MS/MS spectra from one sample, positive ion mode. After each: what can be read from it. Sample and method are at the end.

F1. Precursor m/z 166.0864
s [over 40%] | 121.0650 [C8H9O+ loss of CH3NO] 137.0599 [C8H9O2+ loss of CH3N]
m [10 to 40%] | 149.0599 [C9H9O2+ loss of NH3] 91.0551 [C7H7+ loss of C2H5NO2] 123.0451 [C7H7O2+ loss of C2H5N] 166.0865 [C9H12NO2+ (precursor)] 131.0494 [C9H7O+ loss of H2O + NH3] 103.0546 [C8H7+ loss of CH5NO2]
w [up to 10%] | 90.9485 120.0819 [C8H10N+ loss of CH2O2] 95.0499 [C6H7O+ loss of C3H5NO] 119.0501 [C8H7O+ loss of CH5NO] 93.0706 [C7H9+ loss of C2H3NO2] 108.9592 90.9457 115.0979
-> Ion formula C9H12NO2+; adduct and structure open. Class: Tetrahydroisoquinolines. Confidence 1.00. Observed at 70 s.

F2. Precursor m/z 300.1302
s [over 40%] | 169.0739 [C8H11NO3+•] 151.0634 [C8H9NO2+•]
w [up to 10%] | 168.0895 110.0362 280.0269 138.9891 179.8847 64.0251 291.8187 58.9257
-> Ion C11H18N5O5+, likely [M+H]+ of C11H17N5O5; structure open. Class: Purine nucleosides. Confidence 0.96. Observed at 71 s.
Chance of each structure for C11H17N5O5 [M+H]+: CN1c2c(ncn2C2OC(CO)C(O)C2O)C(=O)NC1N (0.10); CC1(N)N=C2C(=NCN2C2OC(CO)C(O)C2O)C(=O)N1 (0.07); other (0.83)

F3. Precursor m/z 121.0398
s [over 40%] | 93.0450 [C5H5N2+ loss of CO]
m [10 to 40%] | 121.0399 [C6H5N2O+ (precursor)] 84.9605
w [up to 10%] | 102.9712 105.0706 95.0499
-> Ion C6H5N2O+, likely [M+H]+ of C6H4N2O; structure open. Confidence 0.94. Observed at 78 s.

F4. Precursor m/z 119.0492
s [over 40%] | 91.0551 [C7H7+ loss of CO]
m [10 to 40%] | 86.9935 105.0043
w [up to 10%] | 63.8838 105.1188
-> Ion formula C8H7O+; adduct and structure open. Possibly formed in the source. Confidence 0.95. Observed at 87 s.

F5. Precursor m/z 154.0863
s [over 40%] | 119.0495 [C8H7O+ loss of H2O + NH3] 137.0600 [C8H9O2+ loss of NH3]
m [10 to 40%] | 91.0550 [C7H7+ benzyl/tropylium]
w [up to 10%] | 109.0650 [C7H9O+ loss of CH3NO] 81.0706 [C6H9+ loss of C2H3NO2] 120.0535 138.0642
-> [M+H]+, C8H11NO2, NCCc1ccc(O)c(O)c1, Dopamine [level 2]. Compound class: Phenols. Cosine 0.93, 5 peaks. Observed at 90 s.

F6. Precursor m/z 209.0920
s [over 40%] | 146.0604 [C9H8NO+ loss of CH5NO2] 118.0655 [C8H8N+ loss of C2H5NO3] 120.0448 [C7H6NO+ from *C(=O)c1ccccc1N]
m [10 to 40%] | 174.0553 [C10H8NO2+ loss of H2O + NH3] 132.0447 [C8H6NO+ loss of C2H7NO2] 136.0760 [C8H10NO+ from *CC(=O)c1ccccc1N] 99.0080 [C4H3O3+] 104.0498 [C7H6N+]
w [up to 10%] | 150.0552 [C8H8NO2+ loss of C2H5NO] 94.0655 [C6H8N+ from *c1ccccc1N] 147.0636 119.0688 122.0603 [C7H8NO+ from *C(=O)c1ccccc1N] 192.0658 128.0497 [C9H6N+ loss of CH7NO3]
-> C10H12N2O3, seen as [M+H]+. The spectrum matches Kynurenine, Nc1ccccc1C(=O)CC(N)C(=O)O (MSI level 2). (Organic oxygen compounds > Organooxygen compounds). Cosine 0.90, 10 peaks. Observed at 247 s.

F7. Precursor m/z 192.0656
s [over 40%] | 146.0603 [C9H8NO+ loss of CH2O2]
m [10 to 40%] | 132.0447 [C8H6NO+ loss of C2H4O2] 104.0498 [C7H6N+ loss of C3H4O3] 118.0654 [C8H8N+ loss of C2H2O3]
w [up to 10%] | 99.0079 [C4H3O3+ loss of C6H7N] 174.0552 [C10H8NO2+ loss of H2O] 120.0446 [C7H6NO+ loss of C3H4O2] 128.0497 150.0552 147.0647 136.0759
-> Ion formula C10H10NO3+; adduct and structure open. Confidence 1.00. Observed at 248 s.

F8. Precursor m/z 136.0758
s [over 40%] | 91.0545 [C7H7+ loss of CH3NO] 118.0653 [C8H8N+ loss of H2O]
m [10 to 40%] | 117.0575 [C8H7N+•] 94.0654 [C6H8N+ loss of C2H2O] 84.9599
w [up to 10%] | 136.0768 [C8H10NO+ (precursor)] 95.0500 102.9710
-> Ion formula C8H10NO+; adduct and structure open. Class: Organooxygen compounds. Possibly formed in the source. Confidence 1.00. Observed at 248 s.

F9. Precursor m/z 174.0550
s [over 40%] | 132.0446 [C8H6NO+ loss of C2H2O] 146.0602 [C9H8NO+ loss of CO] 118.0654 [C8H8N+ loss of C2O2]
m [10 to 40%] | 128.0498 [C9H6N+ loss of CH2O2] 120.0446 [C7H6NO+ loss of C3H2O] 113.9639 91.0545 [C7H7+ loss of C3HNO2]
w [up to 10%] | 95.0494 174.0551 [C10H8NO2+ (precursor)] 117.0581 104.0503 [C7H6N+ loss of C3H2O2] 92.0502 [C6H6N+ loss of C4H2O2] 131.9748 90.9483 130.9827 114.9723 144.9984 105.0342 133.0484 97.9695 84.9602 95.9118
-> Ion formula C10H8NO2+; adduct and structure open. Possibly formed in the source. Confidence 1.00. Co-elutes with F6, which gives this ion as a fragment: possibly formed in the source. Observed at 248 s.

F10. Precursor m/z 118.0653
s [over 40%] | 91.0550 [C7H7+ loss of HCN]
m [10 to 40%] | 118.0653 [C8H8N+ (precursor)] 84.9600
w [up to 10%] | 90.0472 102.9708 59.0392 56.8998
-> Ion formula C8H8N+; adduct and structure open. Confidence 1.00. Observed at 248 s.

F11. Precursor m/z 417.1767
s [over 40%] | 192.0657 [C10H10NO3+] 94.0660 [C6H8N+] 146.0602 [C9H8NO+]
m [10 to 40%] | 136.0768 [C8H10NO+] 150.0551 [C8H8NO2+] 174.0565 120.0454 [C7H6NO+] 163.0880 [C9H11N2O+]
w [up to 10%] | 209.0935 [C10H13N2O3+] 99.0084 [C4H3O3+] 164.0717 118.0659 261.7947 69.0495 240.8471 58.0430
-> Ion formula C20H25N4O6+; adduct and structure open. Class: Organooxygen compounds. Confidence 1.00. Observed at 250 s.
Chance of each structure for C10H12N2O3 [2M+H]+: Kynurenine, Nc1ccccc1C(=O)CC(N)C(=O)O (0.30); 3-amino-4-(2-aminophenyl)-4-oxobutanoic acid, Nc1ccccc1C(=O)C(N)CC(=O)O (0.04); other (0.66)

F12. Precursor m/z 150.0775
s [over 40%] | 150.0776 [C6H8N5+ (precursor)]
m [10 to 40%] | 123.0667 [C5H7N4+ loss of HCN] 94.0408 [C4H4N3+ loss of C2H4N2] 84.9599
w [up to 10%] | 120.9810 133.0520 [C6H5N4+ loss of NH3] 102.9705 112.0509 135.0540 [C5H5N5+•] 96.0559 [C4H6N3+ loss of C2H2N2] 108.0433 [C4H4N4+•] 148.0630 106.0402 [C5H4N3+ loss of CH4N2] 90.9480 119.0355 [C5H3N4+ loss of CH5N] 109.0511 [C4H5N4+ loss of C2H3N] 108.9593 121.0519 [C5H5N4+ loss of CH3N] 82.0407 [C3H4N3+ loss of C3H4N2] 104.9641 138.9922 124.0512
-> Ion C6H8N5+, likely [M+H]+ of C6H7N5; structure open. Class: Imidazopyrimidines. Confidence 1.00. Observed at 284 s.
Chance of each structure for C6H7N5 [M+H]+: CNc1ncnc2nc[nH]c12 (0.12); other (0.88)

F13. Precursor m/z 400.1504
s [over 40%] | 230.0450 [C12H8NO4+] 136.0759 [C8H10NO+] 146.0602 [C9H8NO+] 192.0657 [C10H10NO3+]
m [10 to 40%] | 150.0552 [C8H8NO2+] 174.0552 [C10H8NO2+] 94.0654 [C6H8N+] 248.0559 [C12H10NO5+] 118.0662 [C8H8N+] 158.0614
w [up to 10%] | 202.0516 164.0717 [C9H10NO2+] 120.0453 186.0559 130.0659 231.0491 163.0873 123.1390 99.0081 104.0503 160.9938 103.9642
-> Ion formula C20H22N3O6+; adduct and structure open. Confidence 0.93. Observed at 478 s.

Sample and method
MS platform: Thermo Fusion
Run type: standard
Material: metabolite standards
Study: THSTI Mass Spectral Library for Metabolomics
